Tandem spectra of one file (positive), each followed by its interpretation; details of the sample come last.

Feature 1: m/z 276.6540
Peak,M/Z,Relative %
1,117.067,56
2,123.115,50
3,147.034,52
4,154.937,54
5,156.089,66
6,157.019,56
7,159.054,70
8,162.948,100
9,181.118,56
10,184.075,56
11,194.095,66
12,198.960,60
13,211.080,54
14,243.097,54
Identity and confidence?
No confident match or formula. Elutes at 7.5 min.

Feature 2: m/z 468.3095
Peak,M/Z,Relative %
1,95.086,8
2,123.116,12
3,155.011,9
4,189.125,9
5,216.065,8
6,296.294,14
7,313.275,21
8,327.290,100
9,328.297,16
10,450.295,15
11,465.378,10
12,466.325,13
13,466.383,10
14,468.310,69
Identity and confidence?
Lipid: LPE 17:0 (C22H46NO7P, [M+H]+). Elutes at 7.8 min.
Fragment ions: 95.086 C7H11+ | 123.116 C9H15+ | 155.011 C3H8O5P+ | 296.294 C19H38NO+ (loss of C3H9O6P) | 313.275 C19H37O3+ (loss of C3H10NO4P) | 327.290 C20H39O3+ (loss of C2H8NO4P) | 450.295 C22H45NO6P+ (loss of H2O) | 468.310 precursor

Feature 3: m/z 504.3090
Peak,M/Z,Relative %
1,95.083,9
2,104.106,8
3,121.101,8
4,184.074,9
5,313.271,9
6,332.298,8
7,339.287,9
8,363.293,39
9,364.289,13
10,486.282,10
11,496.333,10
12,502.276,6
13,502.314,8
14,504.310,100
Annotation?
Ion formula C25H47NO7P+; adduct and structure open. Likely class: Glycerophospholipids. Estimated probability 0.97. Elutes at 7.6 min.
Fragment ions: 121.101 C9H13+ | 184.074 C5H15NO4P+ | 313.271 C19H37O3+ (loss of C6H10NO4P) | 332.298 C22H38NO+ (loss of C3H9O6P) | 339.287 C21H39O3+ (loss of C4H8NO4P) | 363.293 C23H39O3+ (loss of C2H8NO4P) | 504.310 precursor

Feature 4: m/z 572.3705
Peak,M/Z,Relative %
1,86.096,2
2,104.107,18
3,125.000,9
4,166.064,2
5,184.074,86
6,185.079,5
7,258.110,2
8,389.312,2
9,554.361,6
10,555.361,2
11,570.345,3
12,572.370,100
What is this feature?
Lipid: LPC 22:4 (C30H54NO7P, [M+H]+). Elutes at 7.9 min.
Fragment ions: 104.107 C5H14NO+ | 125.000 C2H6O4P+ | 554.361 C30H53NO6P+ (loss of H2O) | 572.370 precursor

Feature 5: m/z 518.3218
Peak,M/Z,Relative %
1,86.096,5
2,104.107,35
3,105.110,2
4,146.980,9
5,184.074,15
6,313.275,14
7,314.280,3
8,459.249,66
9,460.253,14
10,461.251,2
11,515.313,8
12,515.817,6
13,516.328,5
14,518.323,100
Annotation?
[M+Na]+ of C24H50NO7P. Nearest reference: LPC 16:0; the fit is partial. (lysophosphatidylcholine). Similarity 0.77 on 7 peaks. Elutes at 7.5 min.
Fragment ions: 86.096 C5H12N+ | 104.107 C5H14NO+ | 313.275 C19H37O3+ | 459.249 C21H41NaO7P+ (loss of C3H9N) | 518.323 precursor

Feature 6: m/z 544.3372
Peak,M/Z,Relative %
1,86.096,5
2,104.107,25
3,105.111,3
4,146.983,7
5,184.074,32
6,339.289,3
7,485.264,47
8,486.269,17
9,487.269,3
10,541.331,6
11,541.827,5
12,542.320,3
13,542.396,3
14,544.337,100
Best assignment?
Ion C26H52NNaO7P+, likely [M+Na]+ of C26H52NO7P; structure open. Estimated probability 0.96. Elutes at 7.9 min.
Fragment ions: 86.096 C5H12N+ | 104.107 C5H14NO+ | 146.983 C2H5NaO4P+ | 485.264 C23H43NaO7P+ (loss of C3H9N) | 544.337 precursor

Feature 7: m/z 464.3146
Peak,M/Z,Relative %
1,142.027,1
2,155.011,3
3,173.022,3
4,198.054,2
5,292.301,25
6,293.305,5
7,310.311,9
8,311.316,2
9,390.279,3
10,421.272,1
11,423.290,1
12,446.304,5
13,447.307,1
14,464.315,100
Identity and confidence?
Ion C23H47NO6P+, likely [M+H]+ of C23H46NO6P; structure open. Estimated probability 0.97. Elutes at 7.9 min.
Fragment ions: 142.027 C2H9NO4P+ | 155.011 C3H8O5P+ | 292.301 C20H38N+ (loss of C3H9O6P) | 310.311 C20H40NO+ (loss of C3H7O5P) | 390.279 C20H41NO4P+ (loss of C3H6O2) | 421.272 C21H42O6P+ (loss of C2H5N) | 446.304 C23H45NO5P+ (loss of H2O) | 464.315 precursor
Possible structures for C23H46NO6P [M+H]+ (probability): CCCCCC=CCC=CCCCCCCCCNCCOP(=O)(O)OCC(O)CO (in silico) (0.14) | something else (0.86)

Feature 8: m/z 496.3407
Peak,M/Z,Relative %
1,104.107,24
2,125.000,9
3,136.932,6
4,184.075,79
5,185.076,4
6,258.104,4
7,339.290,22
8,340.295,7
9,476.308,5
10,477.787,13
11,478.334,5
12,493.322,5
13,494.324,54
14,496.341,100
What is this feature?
Fragments are those of a lysophosphatidylcholine. Mass fits LPC 16:0, C24H50NO7P, as [M+H]+. Elutes at 7.8 min.
Fragment ions: 104.107 C5H14NO+ | 125.000 C2H6O4P+ | 339.290 C21H39O3+ (loss of C3H12NO4P) | 478.334 C24H49NO6P+ (loss of H2O) | 496.341 precursor

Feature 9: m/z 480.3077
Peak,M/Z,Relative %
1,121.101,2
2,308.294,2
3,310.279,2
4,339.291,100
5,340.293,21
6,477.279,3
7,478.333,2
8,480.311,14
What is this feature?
lysophosphatidylethanolamine; LPE 18:1; C23H46NO7P; [M+H]+. Elutes at 7.6 min.
Fragment ions: 339.291 C21H39O3+ (loss of C2H8NO4P) | 480.311 precursor

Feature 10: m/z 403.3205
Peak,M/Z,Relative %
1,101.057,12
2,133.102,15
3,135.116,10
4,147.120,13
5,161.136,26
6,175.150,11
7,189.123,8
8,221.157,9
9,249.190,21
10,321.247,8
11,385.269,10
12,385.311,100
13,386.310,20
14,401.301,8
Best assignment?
Ion formula C26H43O3+; adduct and structure open. Likely class: Steroids and steroid derivatives. Estimated probability 0.99. Elutes at 7.7 min.
Fragment ions: 133.102 C10H13+ | 135.116 C10H15+ | 175.150 C13H19+ | 385.311 C26H41O2+ (loss of H2O)

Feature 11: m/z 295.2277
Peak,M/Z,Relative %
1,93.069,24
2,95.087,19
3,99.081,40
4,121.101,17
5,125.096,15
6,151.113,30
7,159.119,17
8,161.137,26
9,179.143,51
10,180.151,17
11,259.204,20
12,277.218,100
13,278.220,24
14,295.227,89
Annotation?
Ion formula C18H31O3+; adduct and structure open. Estimated probability 1.00. Elutes at 7.8 min.
Fragment ions: 93.069 C7H9+ | 95.087 C7H11+ | 99.081 C6H11O+ (loss of C12H20O2) | 121.101 C9H13+ (loss of C9H18O3) | 125.096 C8H13O+ (loss of C10H18O2) | 151.113 C10H15O+ (loss of C8H16O2) | 179.143 C12H19O+ (loss of C6H12O2) | 259.204 C18H27O+ (loss of 2 H2O) | 277.218 C18H29O2+ (loss of H2O) | 295.227 precursor

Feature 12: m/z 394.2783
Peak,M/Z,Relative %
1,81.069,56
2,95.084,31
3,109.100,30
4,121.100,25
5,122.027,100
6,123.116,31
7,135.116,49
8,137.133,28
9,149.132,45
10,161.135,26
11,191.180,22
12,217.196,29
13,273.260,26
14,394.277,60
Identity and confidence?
Ion C23H40NO2S+, likely [M+H]+ of C23H39NO2S; structure open. Likely class: Prenol lipids. Estimated probability 0.96. Elutes at 7.7 min.
Fragment ions: 81.069 C6H9+ | 95.084 C7H11+ | 109.100 C8H13+ | 121.100 C9H13+ | 122.027 C3H8NO2S+ | 123.116 C9H15+ | 137.133 C10H17+ | 149.132 C11H17+ | 191.180 C14H23+ | 217.196 C16H25+ (loss of C7H15NO2S) | 394.277 precursor
Possible structures for C23H39NO2S [M+H]+ (probability): S-geranylgeranyl-cysteine, CC(C)=CCCC(C)=CCCC(C)=CCCC(C)=CCSCC(N)C(=O)O (0.10) | CC(C)=CCCC(C)=CCCC(C)=CCCC(C)=CCNC(CS)C(=O)O (0.05) | something else (0.85)

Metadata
Sample origin: Mus musculus
Instrument: maXis
Strain: C57Bl/6
Time: 6 months
Extract: ethanol-water (9:1)
Health: NASH, obesity, CD8KO
Material: feces
Treatment: high-fat diet
Method: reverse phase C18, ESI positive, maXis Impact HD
Genotype: Cd8a knockout
Antibiotics: none
Dataset: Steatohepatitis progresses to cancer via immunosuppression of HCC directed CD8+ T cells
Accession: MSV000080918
